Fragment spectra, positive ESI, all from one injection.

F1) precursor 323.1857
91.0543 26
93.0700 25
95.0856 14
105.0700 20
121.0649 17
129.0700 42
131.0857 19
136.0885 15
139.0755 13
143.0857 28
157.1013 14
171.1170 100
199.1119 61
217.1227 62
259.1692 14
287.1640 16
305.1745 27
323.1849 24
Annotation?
C18H27O5+; most likely C18H26O5 as [M+H]+. No structure assigned. (p = 0.90). Elutes at 7.7 min.
Assigned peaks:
  91.0543 C7H7+
  93.0700 C7H9+
  95.0856 C7H11+
  105.0700 C8H9+
  121.0649 C8H9O+
  129.0700 C10H9+
  131.0857 C10H11+
  136.0885 C9H12O+•
  139.0755 C8H11O2+
  143.0857 C11H11+
  157.1013 C12H13+
  171.1170 C13H15+
  217.1227 C14H17O2+
  259.1692 C17H23O2+
  287.1640 C18H23O3+
  305.1745 C18H25O4+
  323.1849 C18H27O5+ (precursor)

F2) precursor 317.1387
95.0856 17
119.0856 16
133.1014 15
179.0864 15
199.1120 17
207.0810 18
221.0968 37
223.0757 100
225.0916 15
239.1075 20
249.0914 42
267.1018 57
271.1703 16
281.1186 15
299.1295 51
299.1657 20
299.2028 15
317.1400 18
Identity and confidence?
The ion is C18H21O5+. (p = 1.00). Elutes at 7.7 min.
Assigned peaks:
  95.0856 C7H11+
  119.0856 C9H11+
  133.1014 C10H13+
  179.0864 C14H11+
  199.1120 C14H15O+
  207.0810 C15H11O+
  221.0968 C16H13O+
  223.0757 C15H11O2+
  225.0916 C15H13O2+
  239.1075 C16H15O2+
  249.0914 C17H13O2+
  267.1018 C17H15O3+
  317.1400 C18H21O5+ (precursor)

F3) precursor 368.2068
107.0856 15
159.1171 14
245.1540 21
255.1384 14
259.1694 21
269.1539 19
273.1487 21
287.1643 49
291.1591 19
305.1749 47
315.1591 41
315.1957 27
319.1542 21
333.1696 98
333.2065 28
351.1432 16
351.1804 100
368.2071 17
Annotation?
C19H30NO6+; most likely C19H26O6 as [M+NH4]+. No structure assigned. (p = 0.99). Elutes at 7.7 min.
Assigned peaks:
  107.0856 C8H11+
  159.1171 C12H15+
  245.1540 C16H21O2+
  255.1384 C17H19O2+
  259.1694 C17H23O2+
  269.1539 C18H21O2+
  273.1487 C17H21O3+
  287.1643 C18H23O3+
  291.1591 C17H23O4+
  305.1749 C18H25O4+
  315.1591 C19H23O4+
  319.1542 C18H23O5+
  333.1696 C19H25O5+
  351.1804 C19H27O6+
  368.2071 C19H30NO6+ (precursor)

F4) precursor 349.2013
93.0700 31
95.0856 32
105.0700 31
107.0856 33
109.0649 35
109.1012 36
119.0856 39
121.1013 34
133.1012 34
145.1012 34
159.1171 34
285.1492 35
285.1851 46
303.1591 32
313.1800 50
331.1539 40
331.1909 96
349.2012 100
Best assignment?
The ion is C20H29O5+. (p = 1.00). Elutes at 7.7 min.
Assigned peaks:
  93.0700 C7H9+
  95.0856 C7H11+
  105.0700 C8H9+
  107.0856 C8H11+
  109.0649 C7H9O+
  109.1012 C8H13+
  119.0856 C9H11+
  121.1013 C9H13+
  133.1012 C10H13+
  145.1012 C11H13+
  159.1171 C12H15+
  285.1492 C18H21O3+
  285.1851 C19H25O2+
  303.1591 C18H23O4+
  313.1800 C20H25O3+
  331.1909 C20H27O4+
  349.2012 C20H29O5+ (precursor)

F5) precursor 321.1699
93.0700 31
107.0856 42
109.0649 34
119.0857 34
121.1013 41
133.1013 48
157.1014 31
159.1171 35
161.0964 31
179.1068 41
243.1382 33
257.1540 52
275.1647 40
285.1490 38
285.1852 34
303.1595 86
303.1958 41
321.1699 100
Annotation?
The ion is C18H25O5+. (p = 0.96). Elutes at 7.7 min.
Assigned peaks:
  93.0700 C7H9+
  107.0856 C8H11+
  109.0649 C7H9O+
  119.0857 C9H11+
  121.1013 C9H13+
  133.1013 C10H13+
  157.1014 C12H13+
  159.1171 C12H15+
  161.0964 C11H13O+
  179.1068 C11H15O2+
  243.1382 C16H19O2+
  257.1540 C17H21O2+
  275.1647 C17H23O3+
  285.1490 C18H21O3+
  303.1595 C18H23O4+
  321.1699 C18H25O5+ (precursor)

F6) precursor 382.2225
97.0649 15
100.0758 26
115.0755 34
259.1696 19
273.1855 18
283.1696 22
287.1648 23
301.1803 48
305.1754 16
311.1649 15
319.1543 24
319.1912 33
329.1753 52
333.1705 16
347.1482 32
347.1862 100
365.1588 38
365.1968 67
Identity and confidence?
The ion is C20H32NO6+. (p = 1.00). Elutes at 7.7 min.
Assigned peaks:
  97.0649 C6H9O+
  115.0755 C6H11O2+
  259.1696 C17H23O2+
  273.1855 C18H25O2+
  283.1696 C19H23O2+
  287.1648 C18H23O3+
  301.1803 C19H25O3+
  305.1754 C18H25O4+
  311.1649 C20H23O3+
  319.1543 C18H23O5+
  319.1912 C19H27O4+
  329.1753 C20H25O4+
  333.1705 C19H25O5+
  347.1862 C20H27O5+
  365.1968 C20H29O6+

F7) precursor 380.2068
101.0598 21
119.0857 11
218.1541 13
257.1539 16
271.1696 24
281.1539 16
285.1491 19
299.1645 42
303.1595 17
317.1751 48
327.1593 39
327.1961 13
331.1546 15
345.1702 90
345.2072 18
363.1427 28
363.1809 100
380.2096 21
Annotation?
C20H30NO6+; most likely C20H26O6 as [M+NH4]+. No structure assigned. (p = 0.98). Elutes at 7.7 min.
Assigned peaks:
  101.0598 C5H9O2+
  119.0857 C9H11+
  218.1541 C14H20NO+
  257.1539 C17H21O2+
  271.1696 C18H23O2+
  281.1539 C19H21O2+
  285.1491 C18H21O3+
  299.1645 C19H23O3+
  303.1595 C18H23O4+
  317.1751 C19H25O4+
  327.1593 C20H23O4+
  331.1546 C19H23O5+
  345.1702 C20H25O5+
  363.1809 C20H27O6+
  380.2096 C20H30NO6+ (precursor)

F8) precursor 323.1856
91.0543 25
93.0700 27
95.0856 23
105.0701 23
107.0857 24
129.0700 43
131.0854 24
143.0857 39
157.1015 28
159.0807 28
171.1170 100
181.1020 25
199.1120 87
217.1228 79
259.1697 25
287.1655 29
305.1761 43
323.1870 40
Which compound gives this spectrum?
C18H27O5+; most likely C18H26O5 as [M+H]+. No structure assigned. (p = 0.89). Elutes at 7.8 min.
Assigned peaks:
  91.0543 C7H7+
  93.0700 C7H9+
  95.0856 C7H11+
  105.0701 C8H9+
  107.0857 C8H11+
  129.0700 C10H9+
  131.0854 C10H11+
  143.0857 C11H11+
  157.1015 C12H13+
  159.0807 C11H11O+
  171.1170 C13H15+
  217.1228 C14H17O2+
  259.1697 C17H23O2+
  323.1870 C18H27O5+ (precursor)

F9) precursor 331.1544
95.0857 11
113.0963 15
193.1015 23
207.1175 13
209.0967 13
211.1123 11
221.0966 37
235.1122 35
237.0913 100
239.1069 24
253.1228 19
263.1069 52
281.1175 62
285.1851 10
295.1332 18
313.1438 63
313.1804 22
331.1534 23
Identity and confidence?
The ion is C19H23O5+. (p = 1.00). Elutes at 7.8 min.
Assigned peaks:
  95.0857 C7H11+
  113.0963 C7H13O+
  193.1015 C15H13+
  207.1175 C16H15+
  209.0967 C15H13O+
  211.1123 C15H15O+
  221.0966 C16H13O+
  235.1122 C17H15O+
  237.0913 C16H13O2+
  239.1069 C16H15O2+
  253.1228 C17H17O2+
  263.1069 C18H15O2+
  281.1175 C18H17O3+
  295.1332 C19H19O3+
  313.1438 C19H21O4+
  331.1534 C19H23O5+ (precursor)

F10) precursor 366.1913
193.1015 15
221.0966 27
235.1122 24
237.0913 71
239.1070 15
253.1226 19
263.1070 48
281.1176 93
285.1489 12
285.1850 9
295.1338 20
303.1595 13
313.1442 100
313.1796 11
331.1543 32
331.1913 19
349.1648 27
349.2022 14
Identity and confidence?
C19H28NO6+; most likely C19H24O6 as [M+NH4]+. No structure assigned. (p = 0.96). Elutes at 7.8 min.
Assigned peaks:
  193.1015 C15H13+
  221.0966 C16H13O+
  235.1122 C17H15O+
  237.0913 C16H13O2+
  239.1070 C16H15O2+
  253.1226 C17H17O2+
  263.1070 C18H15O2+
  281.1176 C18H17O3+
  285.1489 C18H21O3+
  295.1338 C19H19O3+
  303.1595 C18H23O4+
  313.1442 C19H21O4+
  331.1543 C19H23O5+
  349.1648 C19H25O6+

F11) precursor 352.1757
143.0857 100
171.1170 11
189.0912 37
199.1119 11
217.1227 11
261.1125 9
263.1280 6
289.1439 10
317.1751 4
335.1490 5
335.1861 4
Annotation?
C18H26NO6+; most likely C18H22O6 as [M+NH4]+. No structure assigned. (p = 0.88). Elutes at 7.8 min.
Assigned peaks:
  143.0857 C11H11+
  171.1170 C13H15+
  189.0912 C12H13O2+
  199.1119 C14H15O+
  217.1227 C14H17O2+
  261.1125 C15H17O4+
  263.1280 C15H19O4+
  289.1439 C17H21O4+
  335.1490 C18H23O6+

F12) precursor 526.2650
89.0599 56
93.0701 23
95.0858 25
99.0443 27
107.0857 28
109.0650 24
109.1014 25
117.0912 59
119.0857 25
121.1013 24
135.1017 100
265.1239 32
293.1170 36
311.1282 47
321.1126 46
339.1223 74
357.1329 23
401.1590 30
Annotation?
The ion is C26H40NO10+. (p = 0.91). Elutes at 7.8 min.
Assigned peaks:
  89.0599 C4H9O2+
  93.0701 C7H9+
  95.0858 C7H11+
  99.0443 C5H7O2+
  107.0857 C8H11+
  109.0650 C7H9O+
  109.1014 C8H13+
  117.0912 C6H13O2+
  119.0857 C9H11+
  121.1013 C9H13+
  135.1017 C6H15O3+

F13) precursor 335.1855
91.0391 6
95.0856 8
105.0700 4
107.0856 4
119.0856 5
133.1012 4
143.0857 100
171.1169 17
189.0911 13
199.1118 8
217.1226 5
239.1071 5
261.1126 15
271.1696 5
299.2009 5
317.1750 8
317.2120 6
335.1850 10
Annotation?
The ion is C19H27O5+. (p = 1.00). Elutes at 7.8 min.
Assigned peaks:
  91.0391 C3H7O3+
  95.0856 C7H11+
  105.0700 C8H9+
  107.0856 C8H11+
  119.0856 C9H11+
  133.1012 C10H13+
  143.0857 C11H11+
  171.1169 C13H15+
  189.0911 C12H13O2+
  199.1118 C14H15O+
  217.1226 C14H17O2+
  239.1071 C16H15O2+
  261.1126 C15H17O4+
  271.1696 C18H23O2+
  317.1750 C19H25O4+
  335.1850 C19H27O5+ (precursor)

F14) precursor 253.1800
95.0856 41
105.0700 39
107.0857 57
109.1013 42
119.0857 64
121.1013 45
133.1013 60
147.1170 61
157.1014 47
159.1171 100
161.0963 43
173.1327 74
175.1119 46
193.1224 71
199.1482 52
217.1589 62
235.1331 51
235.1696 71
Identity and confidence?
C15H25O3+; most likely C15H24O3 as [M+H]+. No structure assigned. (p = 0.94). Elutes at 7.8 min.
Assigned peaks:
  95.0856 C7H11+
  105.0700 C8H9+
  107.0857 C8H11+
  109.1013 C8H13+
  119.0857 C9H11+
  121.1013 C9H13+
  133.1013 C10H13+
  147.1170 C11H15+
  157.1014 C12H13+
  159.1171 C12H15+
  173.1327 C13H17+
  175.1119 C12H15O+
  193.1224 C12H17O2+
  199.1482 C15H19+
  217.1589 C15H21O+
  235.1696 C15H23O2+

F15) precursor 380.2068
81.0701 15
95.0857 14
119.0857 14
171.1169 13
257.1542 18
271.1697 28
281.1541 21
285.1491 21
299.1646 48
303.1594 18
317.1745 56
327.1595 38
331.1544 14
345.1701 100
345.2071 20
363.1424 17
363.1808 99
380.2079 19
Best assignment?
C20H30NO6+; most likely C20H26O6 as [M+NH4]+. No structure assigned. (p = 0.97). Elutes at 7.8 min.
Assigned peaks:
  81.0701 C6H9+
  95.0857 C7H11+
  119.0857 C9H11+
  171.1169 C13H15+
  257.1542 C17H21O2+
  271.1697 C18H23O2+
  281.1541 C19H21O2+
  285.1491 C18H21O3+
  299.1646 C19H23O3+
  303.1594 C18H23O4+
  317.1745 C19H25O4+
  327.1595 C20H23O4+
  331.1544 C19H23O5+
  345.1701 C20H25O5+
  363.1808 C20H27O6+
  380.2079 C20H30NO6+ (precursor)

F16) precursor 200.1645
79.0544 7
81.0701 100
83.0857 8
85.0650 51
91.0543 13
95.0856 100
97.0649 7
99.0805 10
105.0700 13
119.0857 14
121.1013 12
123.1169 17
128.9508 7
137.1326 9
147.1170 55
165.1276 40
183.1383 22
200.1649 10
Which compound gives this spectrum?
The ion is C11H22NO2+. (p = 0.96). Elutes at 7.8 min.
Assigned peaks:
  79.0544 C6H7+
  81.0701 C6H9+
  83.0857 C6H11+
  85.0650 C5H9O+
  91.0543 C7H7+
  95.0856 C7H11+
  97.0649 C6H9O+
  99.0805 C6H11O+
  105.0700 C8H9+
  119.0857 C9H11+
  121.1013 C9H13+
  123.1169 C9H15+
  137.1326 C10H17+
  147.1170 C11H15+
  165.1276 C11H17O+
  183.1383 C11H19O2+
  200.1649 C11H22NO2+ (precursor)

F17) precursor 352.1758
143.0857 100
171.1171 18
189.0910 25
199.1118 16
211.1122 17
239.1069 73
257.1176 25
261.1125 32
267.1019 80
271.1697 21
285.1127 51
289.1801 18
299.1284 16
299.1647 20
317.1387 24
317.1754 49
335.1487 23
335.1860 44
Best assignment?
C18H26NO6+; most likely C18H22O6 as [M+NH4]+. No structure assigned. (p = 0.91). Elutes at 7.9 min.
Assigned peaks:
  143.0857 C11H11+
  171.1171 C13H15+
  189.0910 C12H13O2+
  199.1118 C14H15O+
  211.1122 C15H15O+
  239.1069 C16H15O2+
  257.1176 C16H17O3+
  261.1125 C15H17O4+
  267.1019 C17H15O3+
  285.1127 C17H17O4+
  299.1284 C18H19O4+
  317.1387 C18H21O5+
  335.1487 C18H23O6+

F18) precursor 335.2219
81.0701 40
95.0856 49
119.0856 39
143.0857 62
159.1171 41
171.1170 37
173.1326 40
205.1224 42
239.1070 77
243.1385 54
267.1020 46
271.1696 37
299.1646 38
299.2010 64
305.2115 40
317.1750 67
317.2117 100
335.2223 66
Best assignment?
The ion is C20H31O4+. (p = 1.00). Elutes at 7.9 min.
Assigned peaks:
  81.0701 C6H9+
  95.0856 C7H11+
  119.0856 C9H11+
  143.0857 C11H11+
  159.1171 C12H15+
  171.1170 C13H15+
  173.1326 C13H17+
  205.1224 C13H17O2+
  271.1696 C18H23O2+
  299.2010 C20H27O2+
  305.2115 C19H29O3+
  317.2117 C20H29O3+
  335.2223 C20H31O4+ (precursor)

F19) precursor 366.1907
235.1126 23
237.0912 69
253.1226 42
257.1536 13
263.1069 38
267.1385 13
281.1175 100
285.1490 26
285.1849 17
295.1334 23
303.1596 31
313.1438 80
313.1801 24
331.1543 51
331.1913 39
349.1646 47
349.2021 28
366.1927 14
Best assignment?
C19H28NO6+; most likely C19H24O6 as [M+NH4]+. No structure assigned. (p = 0.95). Elutes at 7.9 min.
Assigned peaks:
  235.1126 C17H15O+
  237.0912 C16H13O2+
  253.1226 C17H17O2+
  257.1536 C17H21O2+
  263.1069 C18H15O2+
  267.1385 C18H19O2+
  281.1175 C18H17O3+
  285.1490 C18H21O3+
  295.1334 C19H19O3+
  303.1596 C18H23O4+
  313.1438 C19H21O4+
  331.1543 C19H23O5+
  349.1646 C19H25O6+
  366.1927 C19H28NO6+ (precursor)

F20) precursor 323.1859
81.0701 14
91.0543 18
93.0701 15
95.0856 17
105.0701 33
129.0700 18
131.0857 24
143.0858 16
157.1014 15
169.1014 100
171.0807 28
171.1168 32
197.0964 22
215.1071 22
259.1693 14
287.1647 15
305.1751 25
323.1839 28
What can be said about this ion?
C18H27O5+; most likely C18H26O5 as [M+H]+. No structure assigned. (p = 0.90). Elutes at 8.0 min.
Assigned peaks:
  81.0701 C6H9+
  91.0543 C7H7+
  93.0701 C7H9+
  95.0856 C7H11+
  105.0701 C8H9+
  129.0700 C10H9+
  131.0857 C10H11+
  143.0858 C11H11+
  157.1014 C12H13+
  169.1014 C13H13+
  171.0807 C12H11O+
  171.1168 C13H15+
  259.1693 C17H23O2+
  287.1647 C18H23O3+
  305.1751 C18H25O4+
  323.1839 C18H27O5+ (precursor)

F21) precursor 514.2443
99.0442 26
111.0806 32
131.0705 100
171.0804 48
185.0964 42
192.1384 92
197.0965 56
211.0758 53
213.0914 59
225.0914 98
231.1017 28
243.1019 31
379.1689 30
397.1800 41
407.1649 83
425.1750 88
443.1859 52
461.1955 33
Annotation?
The ion is C28H36NO8+. (p = 0.91). Elutes at 8.0 min.
Assigned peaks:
  99.0442 C5H7O2+
  111.0806 C7H11O+
  131.0705 C6H11O3+
  171.0804 C12H11O+
  185.0964 C13H13O+
  192.1384 C12H18NO+
  197.0965 C14H13O+
  211.0758 C14H11O2+
  213.0914 C14H13O2+
  225.0914 C15H13O2+
  231.1017 C14H15O3+
  243.1019 C15H15O3+
  379.1689 C27H23O2+
  397.1800 C27H25O3+
  425.1750 C28H25O4+
  443.1859 C28H27O5+
  461.1955 C28H29O6+

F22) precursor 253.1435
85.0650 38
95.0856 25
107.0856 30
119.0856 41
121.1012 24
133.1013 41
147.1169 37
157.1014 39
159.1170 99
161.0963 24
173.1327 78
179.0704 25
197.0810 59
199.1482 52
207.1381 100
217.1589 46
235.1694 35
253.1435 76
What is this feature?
C14H21O4+; most likely C14H20O4 as [M+H]+. No structure assigned. (p = 0.93). Elutes at 8.1 min.
Assigned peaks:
  85.0650 C5H9O+
  95.0856 C7H11+
  107.0856 C8H11+
  119.0856 C9H11+
  121.1012 C9H13+
  133.1013 C10H13+
  147.1169 C11H15+
  157.1014 C12H13+
  159.1170 C12H15+
  161.0963 C11H13O+
  173.1327 C13H17+
  179.0704 C10H11O3+
  197.0810 C10H13O4+
  207.1381 C13H19O2+
  253.1435 C14H21O4+ (precursor)

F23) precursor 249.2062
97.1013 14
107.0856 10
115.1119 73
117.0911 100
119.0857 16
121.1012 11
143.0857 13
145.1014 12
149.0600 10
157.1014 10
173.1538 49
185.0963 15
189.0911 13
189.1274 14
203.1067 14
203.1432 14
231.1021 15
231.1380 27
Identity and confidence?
C13H29O4+; most likely C13H28O4 as [M+H]+. No structure assigned. Class: Organooxygen compounds. (p = 0.98). Elutes at 8.2 min.
Assigned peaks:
  97.1013 C7H13+
  107.0856 C8H11+
  115.1119 C7H15O+
  117.0911 C6H13O2+
  119.0857 C9H11+
  121.1012 C9H13+
  173.1538 C10H21O2+

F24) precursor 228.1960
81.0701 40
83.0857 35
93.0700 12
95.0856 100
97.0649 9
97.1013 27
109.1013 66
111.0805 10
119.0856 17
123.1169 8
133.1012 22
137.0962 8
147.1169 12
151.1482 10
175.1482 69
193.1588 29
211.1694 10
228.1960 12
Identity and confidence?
The ion is C13H26NO2+. Class: Fatty Acyls. (p = 1.00). Elutes at 8.2 min.
Assigned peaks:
  81.0701 C6H9+
  83.0857 C6H11+
  93.0700 C7H9+
  95.0856 C7H11+
  97.0649 C6H9O+
  97.1013 C7H13+
  109.1013 C8H13+
  111.0805 C7H11O+
  119.0856 C9H11+
  123.1169 C9H15+
  133.1012 C10H13+
  147.1169 C11H15+
  151.1482 C11H19+
  175.1482 C13H19+
  193.1588 C13H21O+
  211.1694 C13H23O2+
  228.1960 C13H26NO2+ (precursor)

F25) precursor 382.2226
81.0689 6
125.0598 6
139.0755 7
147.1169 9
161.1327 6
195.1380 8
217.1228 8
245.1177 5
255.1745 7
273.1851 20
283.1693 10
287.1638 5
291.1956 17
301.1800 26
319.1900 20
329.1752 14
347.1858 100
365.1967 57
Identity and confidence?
C20H32NO6+; most likely C20H28O6 as [M+NH4]+. No structure assigned. (p = 0.99). Elutes at 8.2 min.
Assigned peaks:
  125.0598 C7H9O2+
  139.0755 C8H11O2+
  147.1169 C11H15+
  161.1327 C12H17+
  195.1380 C12H19O2+
  217.1228 C14H17O2+
  255.1745 C18H23O+
  273.1851 C18H25O2+
  283.1693 C19H23O2+
  287.1638 C18H23O3+
  291.1956 C18H27O3+
  301.1800 C19H25O3+
  319.1900 C19H27O4+
  329.1752 C20H25O4+
  347.1858 C20H27O5+
  365.1967 C20H29O6+

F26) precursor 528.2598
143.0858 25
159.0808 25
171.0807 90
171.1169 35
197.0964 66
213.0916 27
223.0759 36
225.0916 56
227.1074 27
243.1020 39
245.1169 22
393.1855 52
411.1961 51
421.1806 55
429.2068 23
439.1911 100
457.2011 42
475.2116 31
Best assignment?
C29H38NO8+; most likely C29H34O8 as [M+NH4]+. No structure assigned. (p = 0.90). Elutes at 8.2 min.
Assigned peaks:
  143.0858 C11H11+
  159.0808 C11H11O+
  171.0807 C12H11O+
  171.1169 C13H15+
  197.0964 C14H13O+
  213.0916 C14H13O2+
  223.0759 C15H11O2+
  225.0916 C15H13O2+
  227.1074 C15H15O2+
  243.1020 C15H15O3+
  245.1169 C15H17O3+
  393.1855 C28H25O2+
  411.1961 C28H27O3+
  429.2068 C28H29O4+
  439.1911 C29H27O4+
  457.2011 C29H29O5+
  475.2116 C29H31O6+

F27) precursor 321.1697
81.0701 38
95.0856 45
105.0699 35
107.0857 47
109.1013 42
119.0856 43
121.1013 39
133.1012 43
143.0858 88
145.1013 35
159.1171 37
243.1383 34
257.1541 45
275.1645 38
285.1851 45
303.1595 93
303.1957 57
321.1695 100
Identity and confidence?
The ion is C18H25O5+. (p = 0.92). Elutes at 8.2 min.
Assigned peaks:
  81.0701 C6H9+
  95.0856 C7H11+
  105.0699 C8H9+
  107.0857 C8H11+
  109.1013 C8H13+
  119.0856 C9H11+
  121.1013 C9H13+
  133.1012 C10H13+
  143.0858 C11H11+
  145.1013 C11H13+
  159.1171 C12H15+
  243.1383 C16H19O2+
  257.1541 C17H21O2+
  275.1645 C17H23O3+
  303.1595 C18H23O4+
  321.1695 C18H25O5+ (precursor)

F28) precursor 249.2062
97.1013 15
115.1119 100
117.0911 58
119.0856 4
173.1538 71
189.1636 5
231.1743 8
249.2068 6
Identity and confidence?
The ion is C13H29O4+. Class: Organooxygen compounds. (p = 0.99). Elutes at 8.3 min.
Assigned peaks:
  97.1013 C7H13+
  115.1119 C7H15O+
  117.0911 C6H13O2+
  119.0856 C9H11+
  173.1538 C10H21O2+
  249.2068 C13H29O4+ (precursor)

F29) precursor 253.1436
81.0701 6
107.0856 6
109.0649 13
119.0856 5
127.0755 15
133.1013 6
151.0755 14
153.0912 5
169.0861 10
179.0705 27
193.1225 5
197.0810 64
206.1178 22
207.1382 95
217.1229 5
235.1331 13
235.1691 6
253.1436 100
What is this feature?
C14H21O4+; most likely C14H20O4 as [M+H]+. No structure assigned. (p = 0.91). Elutes at 8.3 min.
Assigned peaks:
  81.0701 C6H9+
  107.0856 C8H11+
  109.0649 C7H9O+
  119.0856 C9H11+
  127.0755 C7H11O2+
  133.1013 C10H13+
  151.0755 C9H11O2+
  153.0912 C9H13O2+
  169.0861 C9H13O3+
  179.0705 C10H11O3+
  193.1225 C12H17O2+
  197.0810 C10H13O4+
  207.1382 C13H19O2+
  217.1229 C14H17O2+
  235.1331 C14H19O3+
  253.1436 C14H21O4+ (precursor)

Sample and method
Source given for the study: environmental samples
Instrument: Q Exactive
Study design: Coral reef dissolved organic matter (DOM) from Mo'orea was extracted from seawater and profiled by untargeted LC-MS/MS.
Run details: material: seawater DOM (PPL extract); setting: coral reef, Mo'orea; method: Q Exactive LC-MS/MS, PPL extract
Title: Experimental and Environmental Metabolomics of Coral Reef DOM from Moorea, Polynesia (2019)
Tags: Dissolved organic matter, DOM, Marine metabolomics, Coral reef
